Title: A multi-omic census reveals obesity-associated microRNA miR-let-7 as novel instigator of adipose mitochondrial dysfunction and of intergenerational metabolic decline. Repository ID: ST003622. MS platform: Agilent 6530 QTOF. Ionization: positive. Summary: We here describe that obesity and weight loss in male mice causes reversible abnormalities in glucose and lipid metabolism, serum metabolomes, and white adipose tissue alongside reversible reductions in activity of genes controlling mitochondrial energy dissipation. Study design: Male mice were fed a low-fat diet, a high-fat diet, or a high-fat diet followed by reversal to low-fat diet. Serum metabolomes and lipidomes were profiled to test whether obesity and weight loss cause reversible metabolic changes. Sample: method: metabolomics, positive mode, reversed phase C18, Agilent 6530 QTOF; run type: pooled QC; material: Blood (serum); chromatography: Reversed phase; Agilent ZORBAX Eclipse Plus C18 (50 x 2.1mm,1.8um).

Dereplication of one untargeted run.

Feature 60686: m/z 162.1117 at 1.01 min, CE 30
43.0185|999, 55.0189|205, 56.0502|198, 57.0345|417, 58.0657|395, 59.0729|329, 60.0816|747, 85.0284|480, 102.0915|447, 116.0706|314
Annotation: The ion is C7H16NO3+. Class: Organonitrogen compounds. Confidence 1.00.
Assigned peaks: 43.0185 = C2H3O+; 55.0189 = C3H3O+; 56.0502 = C3H6N+; 57.0345 = C3H5O+; 58.0657 = C3H8N+; 60.0816 = C3H10N+; 85.0284 = C4H5O2+; 102.0915 = C5H12NO+; 116.0706 = C5H10NO2+

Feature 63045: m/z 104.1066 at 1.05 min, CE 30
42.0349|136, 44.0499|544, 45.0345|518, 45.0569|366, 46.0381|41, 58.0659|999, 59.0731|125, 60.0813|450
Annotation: Choline, C5H14NO, [M]+, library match (level 2). SMILES C[N+](C)(C)CCO.
Assigned peaks: 44.0499 = C2H6N+; 45.0345 = C2H5O+; 58.0659 = C3H8N+ dimethyliminium; 60.0813 = C3H10N+ protonated trimethylamine

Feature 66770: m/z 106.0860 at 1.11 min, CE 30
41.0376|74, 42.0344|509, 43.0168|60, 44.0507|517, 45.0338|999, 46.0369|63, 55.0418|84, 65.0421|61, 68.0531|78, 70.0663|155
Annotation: Neutral formula C4H11NO2 ([M+H]+); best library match Diethanolamine, SMILES OCCNCCO.
Assigned peaks: 41.0376 = C3H5+; 42.0344 = C2H4N+; 45.0338 = C2H5O+

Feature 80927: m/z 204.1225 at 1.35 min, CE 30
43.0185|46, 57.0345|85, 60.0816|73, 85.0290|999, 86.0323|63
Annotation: C9H18NO4, seen as [M]+. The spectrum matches Acetylcarnitine, CC(=O)OC(CC(=O)O)C[N+](C)(C)C (MSI level 2).
Assigned peaks: 43.0185 = C2H3O+; 57.0345 = C3H5O+; 60.0816 = C3H10N+ protonated trimethylamine; 85.0290 = C4H5O2+ acylcarnitine marker

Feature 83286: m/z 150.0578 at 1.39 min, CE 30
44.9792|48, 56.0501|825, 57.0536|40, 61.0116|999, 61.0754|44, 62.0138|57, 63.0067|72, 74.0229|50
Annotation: [M+H]+ of Methionine (C5H11NO2S); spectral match. CSCCC(N)C(=O)O.
Assigned peaks: 44.9792 = CHS+; 56.0501 = C3H6N+; 61.0116 = C2H5S+; 74.0229 = C2H4NO2+

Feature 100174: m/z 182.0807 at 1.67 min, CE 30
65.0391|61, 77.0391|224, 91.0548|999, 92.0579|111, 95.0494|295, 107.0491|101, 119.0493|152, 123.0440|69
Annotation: Neutral formula C9H11NO3 ([M+H]+); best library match Tyrosine, SMILES c1(CC(N)C(=O)O)ccc(O)cc1.
Assigned peaks: 65.0391 = C5H5+; 77.0391 = C6H5+ phenyl; 91.0548 = C7H7+ benzyl/tropylium; 95.0494 = C6H7O+ (piece *c1ccc(O)cc1); 107.0491 = C7H7O+ hydroxybenzyl; 119.0493 = C8H7O+; 123.0440 = C7H7O2+

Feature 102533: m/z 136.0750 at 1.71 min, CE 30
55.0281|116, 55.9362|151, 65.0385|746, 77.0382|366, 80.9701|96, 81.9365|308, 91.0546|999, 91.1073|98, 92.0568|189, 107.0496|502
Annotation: The ion is C8H10NO+. Confidence 1.00.
Assigned peaks: 65.0385 = C5H5+; 77.0382 = C6H5+; 91.0546 = C7H7+; 107.0496 = C7H7O+

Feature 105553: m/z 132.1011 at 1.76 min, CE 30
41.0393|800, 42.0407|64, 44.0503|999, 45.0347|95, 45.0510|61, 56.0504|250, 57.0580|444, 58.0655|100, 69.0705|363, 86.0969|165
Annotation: Ion C6H14NO2+, likely [M+H]+ of C6H13NO2; structure open. Confidence 0.97.
Assigned peaks: 41.0393 = C3H5+; 44.0503 = C2H6N+; 56.0504 = C3H6N+; 58.0655 = C3H8N+; 69.0705 = C5H9+; 86.0969 = C5H12N+
Candidates for C6H13NO2 [M+H]+, with the chance of each: Leucine, CC(C)CC(N)C(=O)O: 0.39; Isoleucine, CCC(C)C(N)C(=O)O: 0.20; not listed: 0.41

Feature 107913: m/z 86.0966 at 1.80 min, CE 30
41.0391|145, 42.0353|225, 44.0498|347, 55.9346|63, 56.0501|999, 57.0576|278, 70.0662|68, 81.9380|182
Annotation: Ion C5H12N+, likely [M+H]+ of C5H11N; structure open. Confidence 0.94.
Assigned peaks: 41.0391 = C3H5+; 44.0498 = C2H6N+; 56.0501 = C3H6N+

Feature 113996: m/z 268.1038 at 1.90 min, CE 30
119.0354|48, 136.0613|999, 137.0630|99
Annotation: [M+H]+, C10H13N5O4, Nc1ncnc2c1ncn2C1OC(CO)C(O)C1O, Adenosine [level 2].
Assigned peaks: 119.0354 = C5H3N4+; 136.0613 = C5H6N5+ protonated adenine

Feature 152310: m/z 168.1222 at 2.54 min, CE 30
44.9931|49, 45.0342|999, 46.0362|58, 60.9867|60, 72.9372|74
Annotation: The ion is C6H18NO4+. Another ion of the same compound would help confirm this. Confidence 0.97.
Assigned peaks: 45.0342 = C2H5O+

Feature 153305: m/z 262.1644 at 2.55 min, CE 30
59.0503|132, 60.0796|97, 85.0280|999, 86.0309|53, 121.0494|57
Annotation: CAR 5:0;O, C12H23NO5, [M+H]+; acylcarnitine by its class-specific fragments.
Assigned peaks: 85.0280 = C4H5O2+; 121.0494 = C4H9O4+
